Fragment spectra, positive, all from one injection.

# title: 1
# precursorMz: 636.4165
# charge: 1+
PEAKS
191.0913[4]
177.1122[15] (C8H17O4+)
175.0961[3]
161.0447[4]
147.0653[6] (C6H11O4+)
133.0859[64]
131.0703[6] (C6H11O3+)
116.0706[6]
103.0390[37] (C4H7O3+)
89.0597[100] (C4H9O2+)
87.0441[19] (C4H7O2+)
70.0654[4]
Result: C28H62NO14+; most likely C28H58O14 as [M+NH4]+. No structure assigned. Confidence 0.91. RT = 3.1 min.
Ranked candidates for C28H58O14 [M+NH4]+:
- CCOCCOCCOCCOCCOCCOCCOCCOCCOCCOCCOCCOCCOCCO, p=19%
- OCCOCCOCCOCCOCCOCCOCCCCOCCOCCOCCOCCOCCOCCO (in silico), p=13%
- none of these, p=68%

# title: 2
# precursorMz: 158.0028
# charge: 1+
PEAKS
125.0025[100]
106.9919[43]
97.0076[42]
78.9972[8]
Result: Not annotated. RT = 2.8 min

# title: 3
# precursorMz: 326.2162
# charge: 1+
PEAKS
326.2176[26] (precursor)
177.1123[9] (C8H17O4+)
133.0860[58]
115.0754[13] (C6H11O2+)
89.0598[100] (C4H9O2+)
88.0475[4]
87.0442[48] (C4H7O2+)
73.0287[4]
Result: C14H32NO7+; most likely C14H28O7 as [M+NH4]+. No structure assigned. Confidence 0.92. RT = 2.6 min.
Ranked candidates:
- 21-Crown-7, C1COCCOCCOCCOCCOCCOCCO1 as [M+NH4]+, p=45%
- C=COCCOCCOCCOCCOCCOCCO as [M+NH4]+, p=12%
- 2-methyl-1,3,6,9,12,15,18-heptaoxacycloicosane, CC1OCCOCCOCCOCCOCCOCCO1 as [M+NH4]+, p=7%
- NCCOCCOCCOCCOCCOCCOCCO as [M+H]+, p=3%
- none of these, p=33%

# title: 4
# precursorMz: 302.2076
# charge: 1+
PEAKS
189.1234[8] (C8H17N2O3+)
171.1129[18] (C8H15N2O2+)
157.1337[4]
143.1179[61] (C7H15N2O+)
142.1228[26] (C8H16NO+)
132.1020[13] (C6H14NO2+)
86.0965[100] (C5H12N+)
85.0285[15] (C4H5O2+)
84.0809[4] (C5H10N+)
75.0555[6] (C2H7N2O+)
74.0603[4]
72.0811[4] (C4H10N+)
70.0654[6] (C4H8N+)
69.0702[5] (C5H9+)
Result: C14H28N3O4+; most likely C14H27N3O4 as [M+H]+. No structure assigned. Confidence 0.96. RT = 2.7 min.
Ranked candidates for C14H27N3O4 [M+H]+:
- Gly-Ile-Ile, CCC(C)C(NC(=O)C(NC(=O)CN)C(C)CC)C(=O)O, p=17%
- Gly-Leu-Ile, CCC(C)C(NC(=O)C(CC(C)C)NC(=O)CN)C(=O)O, p=5%
- Gly-Ile-Leu, CCC(C)C(NC(=O)CN)C(=O)NC(CC(C)C)C(=O)O, p=4%
- none of these, p=74%

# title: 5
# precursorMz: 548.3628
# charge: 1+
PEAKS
503.3060[5] (C22H47O12+ (C2H7N lost))
177.1121[19] (C8H17O4+)
133.0859[68]
131.0704[4]
103.0389[10] (C4H7O3+)
89.0597[100] (C4H9O2+)
87.0441[11] (C4H7O2+)
Result: C24H54NO12+; most likely C24H50O12 as [M+NH4]+. No structure assigned. Confidence 0.94. RT = 2.9 min.
Ranked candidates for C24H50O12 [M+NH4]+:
- CCOCCOCCOCCOCCOCCOCCOCCOCCOCCOCCOCCO (in silico), p=13%
- none of these, p=87%

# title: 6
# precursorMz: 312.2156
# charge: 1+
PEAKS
312.2162[35] (precursor)
253.1432[7] (C14H21O4+ (C3H9N lost))
151.1118[4] (C10H15O+)
133.0859[11]
124.0751[6] (C7H10NO+)
109.1012[8] (C8H13+)
103.0389[6] (C4H7O3+)
89.0597[24]
87.0441[10] (C4H7O2+)
86.0965[5] (C5H12N+)
85.0285[100] (C4H5O2+)
81.0700[5] (C6H9+)
73.0287[5] (C3H5O2+)
60.0812[13] (C3H10N+)
Result: CAR 10:2, C17H29NO4, [M+H]+; acylcarnitine by its class-specific fragments. RT = 3.0 min

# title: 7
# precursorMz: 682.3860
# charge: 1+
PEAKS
503.3061[7] (C22H47O12+)
177.1122[16] (C8H17O4+)
133.0859[65]
131.0704[3]
89.0597[100] (C4H9O2+)
87.0441[9] (C4H7O2+)
Result: C28H60NO17+; most likely C28H56O17 as [M+NH4]+. No structure assigned. Class: Organooxygen compounds. Confidence 0.94. RT = 2.7 min.
Ranked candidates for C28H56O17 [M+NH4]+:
- OCCOCCOCCOCCOCCOCCOCCOCCOCCOCCOCCOC1OC(CO)C(O)C(O)C1O (in silico), p=16%
- none of these, p=84%

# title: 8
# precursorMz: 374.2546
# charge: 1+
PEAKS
374.2533[100] (precursor)
297.1690[9] (C16H25O5+ (C3H11NO lost))
171.1379[28] (C10H19O2+)
153.1274[30] (C10H17O+)
135.1167[39] (C10H15+)
129.1022[38]
107.0855[9] (C8H11+)
93.0699[9] (C7H9+)
86.0965[41] (C5H12N+)
85.0285[23] (C4H5O2+)
84.0809[24] (C5H10N+)
72.0811[8] (C4H10N+)
70.0654[18] (C4H8N+)
60.0812[13] (C3H10N+)
Result: CAR 12:1;O2, C19H35NO6, [M+H]+; acylcarnitine by its class-specific fragments. RT = 3.2 min

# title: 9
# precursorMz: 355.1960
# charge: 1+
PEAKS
227.1042[19]
205.0910[3]
177.1122[7] (C8H17O4+)
133.0860[46]
89.0598[100] (C4H9O2+)
87.0442[10] (C4H7O2+)
73.0287[86] (C3H5O2+)
Result: C15H31O9+; most likely C15H30O9 as [M+H]+. No structure assigned. Confidence 0.98. RT = 2.6 min.
Ranked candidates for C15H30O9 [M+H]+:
- O=COCCOCCOCCOCCOCCOCCOCCO (in silico), p=22%
- none of these, p=78%

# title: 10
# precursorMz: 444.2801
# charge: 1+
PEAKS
371.2281[15] (C16H35O9+ (C3H7NO lost))
229.1548[19]
186.1237[13]
177.1123[18] (C8H17O4+)
133.0860[68]
117.0546[30] (C5H9O3+)
103.0390[20] (C4H7O3+)
101.0598[45] (C5H9O2+)
89.0598[100] (C4H9O2+)
87.0441[19] (C4H7O2+)
86.0965[25]
73.0287[52] (C3H5O2+)
72.0811[29]
70.0654[34]
Result: Ion formula C19H42NO10+; adduct and structure open. Confidence 0.93. RT = 2.8 min

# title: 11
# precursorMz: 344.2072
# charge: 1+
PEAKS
344.2068[45] (precursor)
213.1597[18]
201.1117[9] (C10H17O4+)
199.1803[17]
185.1648[44]
183.1013[6] (C10H15O3+)
165.0910[15] (C10H13O2+)
137.0961[28] (C9H13O+)
119.0855[24] (C9H11+)
86.0965[100] (C5H12N+)
85.0285[41] (C4H5O2+)
72.0810[33] (C4H10N+)
70.0654[7] (C4H8N+)
60.0812[10] (C3H10N+)
Result: Lipid: CAR 10:2;O2 (C17H29NO6, [M+H]+). RT = 2.9 min

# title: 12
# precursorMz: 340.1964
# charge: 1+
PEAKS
281.1017[12]
235.1175[7] (C10H19O6+)
191.0913[6] (C8H15O5+)
175.0966[6] (C8H15O4+)
161.0598[7] (C10H9O2+)
147.0652[13] (C6H11O4+)
133.0859[37]
133.0648[17] (C9H9O+)
131.0704[12] (C6H11O3+)
105.0699[8] (C8H9+)
103.0390[100] (C4H7O3+)
89.0598[46] (C4H9O2+)
87.0441[36] (C4H7O2+)
85.0285[50] (C4H5O2+)
Result: Ion formula C14H30NO8+; adduct and structure open. Confidence 0.99. RT = 2.6 min

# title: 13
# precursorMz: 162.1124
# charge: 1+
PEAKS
162.1126[100] (precursor)
138.0342[3]
134.0600[5]
106.0652[5]
103.0390[28] (C4H7O3+ (C3H9N lost))
102.9701[3]
102.0913[6] (C5H12NO+ (C2H4O2 lost))
91.0541[2] (C7H7+ (H9NO3 lost))
85.0285[7] (C4H5O2+ (C3H11NO lost))
84.9598[12]
84.0810[1] (C5H10N+ (C2H6O3 lost))
79.0544[2] (C6H7+ (CH9NO3 lost))
60.0812[21] (C3H10N+)
56.9652[3]
Result: Ion formula C7H16NO3+; adduct and structure open. Confidence 1.00. RT = 2.8 min

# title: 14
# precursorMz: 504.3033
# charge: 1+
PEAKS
415.2539[6] (C18H39O10+ (C3H7NO2 lost))
177.1121[15] (C8H17O4+)
133.0858[61]
117.0545[70] (C5H9O3+)
103.0389[3]
99.0440[4]
89.0597[100] (C4H9O2+)
87.0441[8] (C4H7O2+)
73.0286[11] (C3H5O2+)
70.0654[5]
Result: C21H46NO12+; most likely C21H42O12 as [M+NH4]+. No structure assigned. Confidence 0.95. RT = 2.9 min.
Ranked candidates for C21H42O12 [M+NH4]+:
- O=C(O)CCOCCOCCOCCOCCOCCOCCOCCOCCOCCO, p=14%
- COC(=O)COCCOCCOCCOCCOCCOCCOCCOCCOCCO, p=7%
- none of these, p=79%

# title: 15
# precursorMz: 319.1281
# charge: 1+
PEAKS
302.1002[12]
301.1530[16]
301.1168[23]
283.1072[91] (C16H15N2O3+ (2 H2O lost))
256.0965[57] (C15H14NO3+ (CH5NO2 lost))
255.1126[15] (C15H15N2O2+ (CH2O2 + H2O lost))
241.0971[100] (C14H13N2O2+ (C2H6O3 lost))
240.0888[9]
229.0971[21] (C13H13N2O2+ (C3H6O3 lost))
226.0737[22] (C13H10N2O2+•)
159.0917[26] (C10H11N2+)
144.0807[10] (C10H10N+)
132.0807[8] (C9H10N+)
86.0965[16] (C5H12N+)
Result: C16H19N2O5+; most likely C16H18N2O5 as [M+H]+. No structure assigned. Confidence 0.95. RT = 2.9 min.
Ranked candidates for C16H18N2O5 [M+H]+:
- C=CC1=C(C)C(=O)NC1(O)C=C1NC(=O)C(CCC(=O)O)=C1C, p=19%
- C=CC1=C(C)C(=O)NC1=CC1(O)NC(=O)C(CCC(=O)O)=C1C, p=8%
- C=CC1=C(C)C(O)(C=C2NC(=O)C(CCC(=O)O)=C2C)NC1=O, p=6%
- none of these, p=67%

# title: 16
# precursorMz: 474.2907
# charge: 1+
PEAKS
133.0859[11]
89.0597[20] (C4H9O2+)
87.0441[100] (C4H7O2+)
Result: C20H44NO11+; most likely C20H40O11 as [M+NH4]+. No structure assigned. Confidence 1.00. RT = 3.1 min.
Ranked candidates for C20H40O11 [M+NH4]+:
- CC(=O)OCCOCCOCCOCCOCCOCCOCCOCCOCCO (in silico), p=23%
- none of these, p=77%

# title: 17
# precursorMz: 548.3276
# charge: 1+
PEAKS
315.1562[6]
215.1390[8]
177.1122[14] (C8H17O4+)
136.0757[4]
133.0859[58]
131.0705[4]
117.0546[49] (C5H9O3+)
90.0630[3]
89.0597[100] (C4H9O2+)
87.0441[11] (C4H7O2+)
86.0965[4]
73.0287[7] (C3H5O2+)
70.0654[13]
Result: C23H50NO13+; most likely C23H46O13 as [M+NH4]+. No structure assigned. Confidence 0.94. RT = 3.0 min.
Ranked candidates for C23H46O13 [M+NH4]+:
- O=C(O)CCOCCOCCOCCOCCOCCOCCOCCOCCOCCOCCO, p=20%
- COC(=O)COCCOCCOCCOCCOCCOCCOCCOCCOCCOCCO, p=12%
- O=COCCOCCOCCOCCOCCOCCOCCOCCOCCOCCOCCO (in silico), p=11%
- none of these, p=57%

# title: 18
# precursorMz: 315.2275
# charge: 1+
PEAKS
315.2280[12] (precursor)
185.1285[6] (C9H17N2O2+)
157.1327[18] (C8H17N2O+)
156.1385[100] (C9H18NO+)
149.0597[4]
144.0808[6] (C10H10N+)
88.0758[5] (C4H10NO+)
86.0965[26] (C5H12N+)
85.0285[4] (C4H5O2+)
70.0654[5] (C4H8N+)
Result: C16H31N2O4+; most likely C16H30N2O4 as [M+H]+. No structure assigned. Confidence 0.95. RT = 2.8 min

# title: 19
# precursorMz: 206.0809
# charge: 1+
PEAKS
206.0812[49] (precursor)
189.0739[4]
188.0706[98] (C11H10NO2+ (H2O lost))
170.0601[42] (C11H8NO+ (2 H2O lost))
161.0793[4]
160.0758[100] (C10H10NO+ (CH2O2 lost))
146.0601[75] (C9H8NO+ (C2H4O2 lost))
144.0808[18] (C10H10N+ (CH2O3 lost))
142.0652[3] (C10H8N+ (CH2O2 + H2O lost))
132.0808[21] (C9H10N+ (C2H2O3 lost))
131.0742[4]
130.0651[68] (C9H8N+ indolylmethyl (quinolinium))
118.0651[100] (C8H8N+ (C3H4O3 lost))
85.0285[4]
Result: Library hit: Indolelactic acid; C11H11NO3; [M+H]+; OC(Cc1c[nH]c2ccccc12)C(=O)O. RT = 2.7 min

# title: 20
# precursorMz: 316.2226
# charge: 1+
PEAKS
248.0498[11]
185.1285[23] (C9H17N2O2+)
158.1369[4]
157.1331[86] (C8H17N2O+)
156.1385[67] (C9H18NO+)
132.1020[7] (C6H14NO2+)
129.1022[4] (C6H13N2O+)
120.0808[3]
88.0757[5] (C4H10NO+)
86.0965[100] (C5H12N+)
84.0809[5] (C5H10N+)
72.0811[5] (C4H10N+)
70.0654[7] (C4H8N+)
69.0702[5] (C5H9+)
Result: C15H30N3O4+; most likely C15H29N3O4 as [M+H]+. No structure assigned. Confidence 0.95. RT = 2.7 min.
Ranked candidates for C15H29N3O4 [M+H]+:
- Ala-Ile-Ile, CCC(C)C(NC(=O)C(NC(=O)C(C)N)C(C)CC)C(=O)O, p=8%
- Ala-Ile-Leu, CCC(C)C(NC(=O)C(C)N)C(=O)NC(CC(C)C)C(=O)O, p=6%
- Ala-Leu-Ile, CCC(C)C(NC(=O)C(CC(C)C)NC(=O)C(C)N)C(=O)O, p=5%
- Ala-Leu-Leu, CC(C)CC(NC(=O)C(CC(C)C)NC(=O)C(C)N)C(=O)O, p=3%
- none of these, p=78%

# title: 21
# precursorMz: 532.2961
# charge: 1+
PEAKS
133.0859[6]
131.0703[4] (C6H11O3+)
103.0390[20] (C4H7O3+)
89.0597[11] (C4H9O2+)
87.0441[100] (C4H7O2+)
Result: C22H46NO13+; most likely C22H42O13 as [M+NH4]+. No structure assigned. Confidence 0.97. RT = 3.2 min.
Ranked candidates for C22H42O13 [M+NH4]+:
- CC(=O)OCCOCCOCCOCCOCCOCCOCCOCCOCCOCC(=O)O, p=30%
- O=CCOCCOCCOCCOCCOCCOCCOCCOCCOCCOCC(=O)O, p=11%
- COC(=O)CCOCCOCCOCCOCCOCCOCCOCCOCCOCC(=O)O, p=9%
- none of these, p=50%

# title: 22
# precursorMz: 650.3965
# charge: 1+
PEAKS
235.1181[5] (C10H19O6+)
205.0707[5] (C8H13O6+)
191.0914[9] (C8H15O5+)
177.1124[13] (C8H17O4+)
175.0968[5] (C8H15O4+)
161.0446[5] (C6H9O5+)
147.0652[16] (C6H11O4+)
133.0859[51]
131.0704[11] (C6H11O3+)
113.0597[12] (C6H9O2+)
103.0390[100] (C4H7O3+)
89.0597[79] (C4H9O2+)
87.0441[39] (C4H7O2+)
70.0654[12]
Result: C28H60NO15+; most likely C28H56O15 as [M+NH4]+. No structure assigned. Confidence 0.97. RT = 3.1 min.
Ranked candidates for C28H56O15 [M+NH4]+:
- CCOC(=O)COCCOCCOCCOCCOCCOCCOCCOCCOCCOCCOCCOCCO (in silico), p=6%
- COC(=O)CCOCCOCCOCCOCCOCCOCCOCCOCCOCCOCCOCCOCCO, p=4%
- none of these, p=90%

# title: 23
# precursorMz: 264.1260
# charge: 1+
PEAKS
264.1262[7] (precursor)
247.0997[38] (C11H19O4S+ (NH3 lost))
143.1067[27] (C8H15O2+)
125.0961[100] (C8H13O+)
115.0576[21] (C6H11S+)
107.0855[9] (C8H11+)
97.1012[69] (C7H13+)
83.0856[19] (C6H11+)
81.0700[6] (C6H9+)
69.0702[4] (C5H9+)
69.0338[5] (C4H5O+)
67.0545[5] (C5H7+)
55.0547[17] (C4H7+)
55.0183[6] (C3H3O+)
Result: Ion formula C11H22NO4S+; adduct and structure open. Confidence 1.00. RT = 3.1 min

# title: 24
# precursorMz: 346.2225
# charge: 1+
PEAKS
346.2229[100] (precursor)
287.1487[19] (C14H23O6+ (C3H9N lost))
203.1277[60] (C10H19O4+)
185.1171[11] (C10H17O3+)
144.1021[7] (C7H14NO2+)
143.0890[7]
139.1117[33] (C9H15O+)
133.0859[8]
121.1011[19] (C9H13+)
103.0389[8] (C4H7O3+)
89.0597[19] (C4H9O2+)
87.0441[12] (C4H7O2+)
85.0285[97] (C4H5O2+)
60.0812[23] (C3H10N+)
Result: Level 3: CAR 10:1;O2 | C17H31NO6 | [M+H]+. RT = 3.2 min

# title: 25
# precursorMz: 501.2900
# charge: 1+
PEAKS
133.0859[13]
131.0703[3]
115.0753[4]
89.0597[26] (C4H9O2+)
87.0441[100] (C4H7O2+)
Result: Ion formula C22H45O12+; adduct and structure open. Confidence 0.95. RT = 3.2 min

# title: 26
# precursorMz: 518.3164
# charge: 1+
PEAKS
518.3155[5] (precursor)
473.2592[9] (C20H41O12+ (C2H7N lost))
235.1178[6] (C10H19O6+)
191.0914[7] (C8H15O5+)
177.1123[19] (C8H17O4+)
175.0964[6] (C8H15O4+)
147.0652[14] (C6H11O4+)
133.0859[63]
131.0703[12] (C6H11O3+)
103.0390[100] (C4H7O3+)
89.0598[88] (C4H9O2+)
87.0441[40] (C4H7O2+)
85.0285[7] (C4H5O2+)
70.0654[8]
Result: C22H48NO12+; most likely C22H44O12 as [M+NH4]+. No structure assigned. Confidence 0.93. RT = 2.8 min.
Ranked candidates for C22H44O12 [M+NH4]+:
- CCOC(=O)COCCOCCOCCOCCOCCOCCOCCOCCOCCO (in silico), p=20%
- COC(=O)CCOCCOCCOCCOCCOCCOCCOCCOCCOCCO, p=3%
- none of these, p=77%

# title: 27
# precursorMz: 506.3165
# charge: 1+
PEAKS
415.2540[6] (C18H39O10+ (C3H9NO2 lost))
219.1227[3]
177.1122[15] (C8H17O4+)
175.0965[11] (C8H15O4+)
133.0859[61]
131.0703[18] (C6H11O3+)
113.0596[3]
103.0753[5] (C5H11O2+)
103.0389[7] (C4H7O3+)
89.0597[100] (C4H9O2+)
87.0441[73] (C4H7O2+)
59.0496[6] (C3H7O+)
Result: C21H48NO12+; most likely C21H44O12 as [M+NH4]+. No structure assigned. Confidence 0.96. RT = 2.8 min

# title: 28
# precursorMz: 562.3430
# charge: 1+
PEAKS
235.1178[6] (C10H19O6+)
191.0915[8] (C8H15O5+)
177.1124[17] (C8H17O4+)
175.0966[6] (C8H15O4+)
147.0653[15] (C6H11O4+)
133.0860[58]
131.0704[12] (C6H11O3+)
126.0550[11]
113.0597[7] (C6H9O2+)
103.0390[100] (C4H7O3+)
89.0598[83] (C4H9O2+)
87.0442[37] (C4H7O2+)
84.0446[7]
70.0655[10]
Result: C24H52NO13+; most likely C24H48O13 as [M+NH4]+. No structure assigned. Class: Carboxylic acids and derivatives. Confidence 0.98. RT = 2.9 min.
Ranked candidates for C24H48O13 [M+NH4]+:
- CCOC(=O)COCCOCCOCCOCCOCCOCCOCCOCCOCCOCCO (in silico), p=19%
- COC(=O)CCOCCOCCOCCOCCOCCOCCOCCOCCOCCOCCO, p=3%
- none of these, p=78%

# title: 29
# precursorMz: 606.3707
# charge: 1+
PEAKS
447.3468[5]
235.1176[7] (C10H19O6+)
207.1228[4] (C9H19O5+)
191.0915[8] (C8H15O5+)
177.1122[18] (C8H17O4+)
175.0964[6] (C8H15O4+)
147.0652[13] (C6H11O4+)
133.0859[70]
131.0703[12] (C6H11O3+)
103.0389[98] (C4H7O3+)
89.0597[100] (C4H9O2+)
87.0441[41] (C4H7O2+)
70.0654[5]
59.0496[5] (C3H7O+)
Result: C26H56NO14+; most likely C26H52O14 as [M+NH4]+. No structure assigned. Confidence 0.99. RT = 3.0 min.
Ranked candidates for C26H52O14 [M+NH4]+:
- CCOC(=O)COCCOCCOCCOCCOCCOCCOCCOCCOCCOCCOCCO (in silico), p=11%
- COC(=O)CCOCCOCCOCCOCCOCCOCCOCCOCCOCCOCCOCCO, p=6%
- none of these, p=83%

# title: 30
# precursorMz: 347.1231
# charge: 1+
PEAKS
347.1242[100] (precursor)
301.1179[27] (C16H17N2O4+ (CH2O2 lost))
287.1026[27] (C15H15N2O4+ (C2H4O2 lost))
268.0962[14] (C16H14NO3+ (CH5NO3 lost))
241.0972[20] (C14H13N2O2+)
226.0865[18] (C14H12NO2+)
224.0918[13] (C11H14NO4+)
182.0812[17] (C9H12NO3+)
166.0500[16] (C8H8NO3+)
138.0549[14] (C7H8NO2+)
86.0965[33] (C5H12N+)
85.0285[15] (C4H5O2+)
72.0810[24] (C4H10N+)
70.0654[19] (C4H8N+)
Result: C17H19N2O6+; most likely C17H18N2O6 as [M+H]+. No structure assigned. Confidence 0.71. RT = 3.0 min

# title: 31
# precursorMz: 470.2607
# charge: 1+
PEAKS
339.1664[34] (C15H23N4O5+)
307.1281[7] (C15H19N2O5+)
243.1336[28] (C11H19N2O4+)
242.1499[30] (C11H20N3O3+)
211.1077[25] (C10H15N2O3+)
197.1284[22] (C10H17N2O2+)
191.0815[14] (C10H11N2O2+)
183.1128[62] (C9H15N2O2+)
132.1019[16] (C6H14NO2+)
129.0658[9] (C5H9N2O2+)
101.0709[100] (C4H9N2O+)
86.0965[21] (C5H12N+)
84.0445[53] (C4H6NO+)
72.0810[17] (C4H10N+)
Result: C21H36N5O7+; most likely C21H35N5O7 as [M+H]+. No structure assigned. Confidence 0.95. RT = 3.0 min

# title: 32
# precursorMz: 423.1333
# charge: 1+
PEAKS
423.1331[69] (precursor)
361.1332[12] (C17H21N4O3S+ (CH2O3 lost))
319.1220[56]
305.1059[20]
300.0530[27] (C12H14NO6S+)
252.0864[16] (C12H14NO5+)
236.0915[11] (C12H14NO4+)
207.1015[13] (C12H15O3+)
204.0438[100]
165.0910[15] (C10H13O2+)
161.0960[13] (C11H13O+)
150.0914[17] (C9H12NO+)
132.0808[20] (C9H10N+)
124.0869[80] (C6H10N3+)
Result: C18H23N4O6S+; most likely C18H22N4O6S as [M+H]+. No structure assigned. Confidence 0.92. RT = 2.9 min

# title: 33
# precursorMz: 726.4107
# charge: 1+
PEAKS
547.3326[4] (C24H51O13+)
177.1122[15] (C8H17O4+)
133.0860[61]
131.0704[4]
89.0597[100] (C4H9O2+)
87.0441[11] (C4H7O2+)
Result: C30H64NO18+; most likely C30H60O18 as [M+NH4]+. No structure assigned. Confidence 0.91. RT = 2.8 min.
Ranked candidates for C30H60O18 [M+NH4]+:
- OCCOCCOCCOCCOCCOCCOCCOCCOCCOCCOCCOCCOC1OC(CO)C(O)C(O)C1O (in silico), p=18%
- none of these, p=82%

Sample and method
Sample origin: Homo sapiens
MS platform: Q Exactive
Study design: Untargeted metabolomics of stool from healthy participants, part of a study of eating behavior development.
Clinical group: healthy
Material: stool
Method: C18 RP-UHPLC, Q Exactive, positive mode
Extract: ethanol-water (9:1)
Study: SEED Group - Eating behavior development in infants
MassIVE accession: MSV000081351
